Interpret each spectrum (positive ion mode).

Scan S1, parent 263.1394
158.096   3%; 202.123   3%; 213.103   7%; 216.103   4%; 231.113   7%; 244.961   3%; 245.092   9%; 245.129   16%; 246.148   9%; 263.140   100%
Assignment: Composition C14H19N2O3+; not identified further. (p = 0.97). Observed at 2.9 min.
Peak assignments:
158.096 = C11H12N+
202.123 = C13H16NO+ (CH3NO2 lost)
213.103 = C13H13N2O+ (CH6O2 lost)
216.103 = C13H14NO2+ (CH5NO lost)
231.113 = C13H15N2O2+ (CH4O lost)
245.129 = C14H17N2O2+ (H2O lost)
263.140 = C14H19N2O3+ (precursor)

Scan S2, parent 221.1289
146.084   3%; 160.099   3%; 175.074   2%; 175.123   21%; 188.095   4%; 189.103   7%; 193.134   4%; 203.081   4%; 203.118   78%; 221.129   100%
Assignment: Likely formula C12H16N2O2 ([M+H]+, ion C12H17N2O2+). (p = 0.75). Observed at 3.1 min.
Peak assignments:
175.123 = C11H15N2+ (CH2O2 lost)
189.103 = C11H13N2O+ (CH4O lost)
193.134 = C11H17N2O+ (CO lost)
203.118 = C12H15N2O+ (H2O lost)
221.129 = C12H17N2O2+ (precursor)

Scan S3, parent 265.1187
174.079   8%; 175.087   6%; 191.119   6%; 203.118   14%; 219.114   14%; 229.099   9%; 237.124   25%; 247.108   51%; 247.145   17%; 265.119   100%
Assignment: Composition C13H17N2O4+; not identified further. (p = 0.99). Observed at 3.0 min.
Peak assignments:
174.079 = C10H10N2O+•
175.087 = C10H11N2O+ (C3H6O3 lost)
191.119 = C11H15N2O+ (C2H2O3 lost)
203.118 = C12H15N2O+ (CH2O3 lost)
237.124 = C12H17N2O3+ (CO lost)
247.108 = C13H15N2O3+ (H2O lost)
265.119 = C13H17N2O4+ (precursor)

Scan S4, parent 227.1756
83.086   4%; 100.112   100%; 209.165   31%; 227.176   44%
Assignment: Composition C12H23N2O2+; not identified further. (p = 1.00). Observed at 3.0 min.
Peak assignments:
100.112 = C6H14N+
209.165 = C12H21N2O+ (H2O lost)
227.176 = C12H23N2O2+ (precursor)

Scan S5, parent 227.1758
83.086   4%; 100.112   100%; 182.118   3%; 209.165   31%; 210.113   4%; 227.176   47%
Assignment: Composition C12H23N2O2+; not identified further. (p = 1.00). Observed at 3.2 min.
Peak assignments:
100.112 = C6H14N+
209.165 = C12H21N2O+ (H2O lost)
227.176 = C12H23N2O2+ (precursor)

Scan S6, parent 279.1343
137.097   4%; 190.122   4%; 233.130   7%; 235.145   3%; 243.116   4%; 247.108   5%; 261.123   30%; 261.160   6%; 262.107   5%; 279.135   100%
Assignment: Composition C14H19N2O4+; not identified further. (p = 0.95). Observed at 2.9 min.
Peak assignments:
137.097 = C9H13O+
190.122 = C12H16NO+ (C2H3NO3 lost)
235.145 = C13H19N2O2+ (CO2 lost)
247.108 = C13H15N2O3+ (CH4O lost)
261.123 = C14H17N2O3+ (H2O lost)
262.107 = C14H16NO4+ (NH3 lost)
279.135 = C14H19N2O4+ (precursor)

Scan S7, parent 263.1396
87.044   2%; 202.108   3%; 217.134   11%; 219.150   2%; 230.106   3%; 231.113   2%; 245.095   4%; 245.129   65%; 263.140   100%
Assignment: Composition C14H19N2O3+; not identified further. (p = 1.00). Observed at 3.1 min.
Peak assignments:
217.134 = C13H17N2O+ (CH2O2 lost)
245.129 = C14H17N2O2+ (H2O lost)
263.140 = C14H19N2O3+ (precursor)

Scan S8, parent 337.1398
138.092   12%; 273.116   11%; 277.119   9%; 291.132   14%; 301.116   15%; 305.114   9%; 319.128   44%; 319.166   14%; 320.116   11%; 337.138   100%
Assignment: Composition C16H21N2O6+; not identified further. (p = 0.99). Observed at 3.1 min.
Peak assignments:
138.092 = C8H12NO+
277.119 = C14H17N2O4+ (C2H4O2 lost)
305.114 = C15H17N2O5+ (CH4O lost)
319.128 = C16H19N2O5+ (H2O lost)
337.138 = C16H21N2O6+ (precursor)

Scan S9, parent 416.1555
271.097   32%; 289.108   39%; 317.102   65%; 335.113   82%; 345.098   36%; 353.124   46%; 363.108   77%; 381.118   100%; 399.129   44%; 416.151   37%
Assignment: Composition C18H26NO10+; not identified further. (p = 1.00). Observed at 3.1 min.
Peak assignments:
271.097 = C16H15O4+
289.108 = C16H17O5+
317.102 = C17H17O6+ (CH9NO4 lost)
335.113 = C17H19O7+ (CH7NO3 lost)
345.098 = C18H17O7+ (H9NO3 lost)
353.124 = C17H21O8+ (CH5NO2 lost)
363.108 = C18H19O8+ (2 H2O + NH3 lost)
381.118 = C18H21O9+ (H2O + NH3 lost)
399.129 = C18H23O10+ (NH3 lost)
416.151 = C18H26NO10+ (precursor)

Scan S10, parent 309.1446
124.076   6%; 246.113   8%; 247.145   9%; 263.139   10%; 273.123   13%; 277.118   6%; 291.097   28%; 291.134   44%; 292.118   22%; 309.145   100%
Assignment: Composition C15H21N2O5+; not identified further. (p = 0.99). Observed at 3.0 min.
Peak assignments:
124.076 = C7H10NO+
246.113 = C14H16NO3+ (CH5NO2 lost)
247.145 = C14H19N2O2+ (CH2O3 lost)
263.139 = C14H19N2O3+ (CH2O2 lost)
273.123 = C15H17N2O3+ (2 H2O lost)
277.118 = C14H17N2O4+ (CH4O lost)
291.134 = C15H19N2O4+ (H2O lost)
292.118 = C15H18NO5+ (NH3 lost)
309.145 = C15H21N2O5+ (precursor)

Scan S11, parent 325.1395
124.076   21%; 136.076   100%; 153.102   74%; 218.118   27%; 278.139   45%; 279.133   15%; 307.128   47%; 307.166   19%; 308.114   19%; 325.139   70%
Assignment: Composition C15H21N2O6+; not identified further. (p = 0.99). Observed at 3.1 min.
Peak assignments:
124.076 = C7H10NO+
136.076 = C8H10NO+
153.102 = C8H13N2O+
218.118 = C13H16NO2+
308.114 = C15H18NO6+ (NH3 lost)
325.139 = C15H21N2O6+ (precursor)

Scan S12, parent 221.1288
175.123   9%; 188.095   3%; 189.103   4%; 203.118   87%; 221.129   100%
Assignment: Likely formula C12H16N2O2 ([M+H]+, ion C12H17N2O2+). (p = 0.80). Observed at 3.0 min.
Peak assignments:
175.123 = C11H15N2+ (CH2O2 lost)
189.103 = C11H13N2O+ (CH4O lost)
203.118 = C12H15N2O+ (H2O lost)
221.129 = C12H17N2O2+ (precursor)

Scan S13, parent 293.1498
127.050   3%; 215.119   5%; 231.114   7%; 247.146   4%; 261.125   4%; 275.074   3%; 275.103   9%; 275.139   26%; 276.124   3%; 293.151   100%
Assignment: Composition C15H21N2O4+; not identified further. (p = 0.99). Observed at 3.0 min.
Peak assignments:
127.050 = C5H7N2O2+
215.119 = C13H15N2O+ (C2H6O3 lost)
231.114 = C13H15N2O2+ (C2H6O2 lost)
275.139 = C15H19N2O3+ (H2O lost)
276.124 = C15H18NO4+ (NH3 lost)
293.151 = C15H21N2O4+ (precursor)

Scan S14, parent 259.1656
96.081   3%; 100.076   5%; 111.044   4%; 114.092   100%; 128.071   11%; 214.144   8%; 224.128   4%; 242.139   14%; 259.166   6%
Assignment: Composition C12H23N2O4+; not identified further. Class: Fatty Acyls. (p = 1.00). Observed at 3.1 min.
Peak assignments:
100.076 = C5H10NO+
111.044 = C6H7O2+
114.092 = C6H12NO+
128.071 = C6H10NO2+
214.144 = C11H20NO3+ (CH3NO lost)
224.128 = C12H18NO3+ (H2O + NH3 lost)
242.139 = C12H20NO4+ (NH3 lost)
259.166 = C12H23N2O4+ (precursor)

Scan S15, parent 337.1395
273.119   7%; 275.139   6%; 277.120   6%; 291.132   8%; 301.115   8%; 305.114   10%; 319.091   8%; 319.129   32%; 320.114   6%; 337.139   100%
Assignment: Likely formula C16H20N2O6 ([M+H]+, ion C16H21N2O6+). (p = 0.71). Observed at 3.0 min.
Peak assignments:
275.139 = C15H19N2O3+ (CH2O3 lost)
305.114 = C15H17N2O5+ (CH4O lost)
319.129 = C16H19N2O5+ (H2O lost)
320.114 = C16H18NO6+ (NH3 lost)
337.139 = C16H21N2O6+ (precursor)

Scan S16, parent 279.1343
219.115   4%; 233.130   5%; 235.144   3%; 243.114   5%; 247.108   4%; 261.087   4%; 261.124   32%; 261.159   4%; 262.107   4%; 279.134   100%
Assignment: Composition C14H19N2O4+; not identified further. (p = 0.95). Observed at 3.0 min.
Peak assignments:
235.144 = C13H19N2O2+ (CO2 lost)
247.108 = C13H15N2O3+ (CH4O lost)
261.124 = C14H17N2O3+ (H2O lost)
262.107 = C14H16NO4+ (NH3 lost)
279.134 = C14H19N2O4+ (precursor)

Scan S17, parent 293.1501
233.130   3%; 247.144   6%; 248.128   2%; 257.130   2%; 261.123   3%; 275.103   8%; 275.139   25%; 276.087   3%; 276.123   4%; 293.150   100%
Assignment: Composition C15H21N2O4+; not identified further. (p = 1.00). Observed at 3.2 min.
Peak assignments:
247.144 = C14H19N2O2+ (CH2O2 lost)
248.128 = C14H18NO3+ (CH3NO lost)
261.123 = C14H17N2O3+ (CH4O lost)
275.139 = C15H19N2O3+ (H2O lost)
276.123 = C15H18NO4+ (NH3 lost)
293.150 = C15H21N2O4+ (precursor)

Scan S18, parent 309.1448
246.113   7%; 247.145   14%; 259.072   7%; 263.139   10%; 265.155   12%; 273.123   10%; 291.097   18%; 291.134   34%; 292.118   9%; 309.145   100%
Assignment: Composition C15H21N2O5+; not identified further. (p = 1.00). Observed at 3.1 min.
Peak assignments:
246.113 = C14H16NO3+ (CH5NO2 lost)
247.145 = C14H19N2O2+ (CH2O3 lost)
263.139 = C14H19N2O3+ (CH2O2 lost)
265.155 = C14H21N2O3+ (CO2 lost)
273.123 = C15H17N2O3+ (2 H2O lost)
291.134 = C15H19N2O4+ (H2O lost)
292.118 = C15H18NO5+ (NH3 lost)
309.145 = C15H21N2O5+ (precursor)

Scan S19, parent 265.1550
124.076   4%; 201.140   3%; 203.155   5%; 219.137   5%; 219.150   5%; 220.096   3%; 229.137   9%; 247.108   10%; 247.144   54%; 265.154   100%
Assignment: Composition C14H21N2O3+; not identified further. (p = 1.00). Observed at 3.2 min.
Peak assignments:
124.076 = C7H10NO+
203.155 = C13H19N2+ (CH2O3 lost)
219.150 = C13H19N2O+ (CH2O2 lost)
247.144 = C14H19N2O2+ (H2O lost)
265.154 = C14H21N2O3+ (precursor)

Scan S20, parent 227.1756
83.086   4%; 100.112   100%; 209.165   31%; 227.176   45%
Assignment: Composition C12H23N2O2+; not identified further. (p = 1.00). Observed at 3.1 min.
Peak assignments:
83.086 = C6H11+
100.112 = C6H14N+
209.165 = C12H21N2O+ (H2O lost)
227.176 = C12H23N2O2+ (precursor)

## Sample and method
Source given for the study: environmental samples
Instrument: Q Exactive
Preparation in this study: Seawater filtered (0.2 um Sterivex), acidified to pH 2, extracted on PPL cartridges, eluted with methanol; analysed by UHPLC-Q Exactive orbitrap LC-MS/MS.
Sample: material: seawater dissolved organic matter extract; extract: PPL solid-phase extraction, methanol eluate; setting: dark incubation experiment
Project: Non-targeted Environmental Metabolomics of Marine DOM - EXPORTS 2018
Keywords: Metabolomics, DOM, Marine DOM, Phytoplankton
